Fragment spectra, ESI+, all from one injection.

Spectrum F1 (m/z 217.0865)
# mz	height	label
95.0493	5	C6H7O+
107.0493	100	C7H7O+
125.0599	7	C7H9O2+
129.0184	5
129.0700	4	C10H9+
131.0494	3
133.0650	5	C9H9O+
157.0652	33	C11H9O+
157.0863	6
159.0807	5	C11H11O+
174.0678	5
185.0601	7	C12H9O2+
189.0912	34	C12H13O2+
217.0862	13	C13H13O3+ precursor
Interpretation: Ion formula C13H13O3+; adduct and structure open. Retention 5.6 min.

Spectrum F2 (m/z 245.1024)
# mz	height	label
101.0235	13	C4H5O3+
111.0078	4	C5H3O3+
119.0340	11	C4H7O4+
129.0183	100	C5H5O4+
139.0028	5
143.0341	32	C6H7O4+
157.0135	2
185.0811	13	C9H13O4+
Interpretation: Ion formula C11H17O6+; adduct and structure open. Likely class: Carboxylic acids and derivatives. Retention 5.7 min.

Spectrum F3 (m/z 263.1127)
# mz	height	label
101.0234	10	C4H5O3+
111.0078	6	C5H3O3+
119.0340	3
129.0183	100	C5H5O4+
139.0027	9
143.0340	37	C6H7O4+
157.0134	2
171.0290	5
185.0810	43	C9H13O4+
Interpretation: Likely formula C11H18O7 ([M+H]+, ion C11H19O7+). Likely class: Carboxylic acids and derivatives. Retention 5.7 min.
Ranked candidates for C11H18O7 [M+H]+: CCCCOC(=O)CC(O)(CC(=O)OC)C(=O)O (in silico), p=5%; CCCCOC(=O)CC(O)(CC(=O)O)C(=O)OC (in silico), p=4%; CCCOC(=O)CC(O)(CC(=O)OC)C(=O)OC, p=3%; not listed, p=88%

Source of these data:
Source given for the study: environmental samples
Instrument: Q Exactive
Extract: solid-phase extraction (PPL)
Material: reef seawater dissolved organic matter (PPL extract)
Setting: coral reef, Moorea
Study: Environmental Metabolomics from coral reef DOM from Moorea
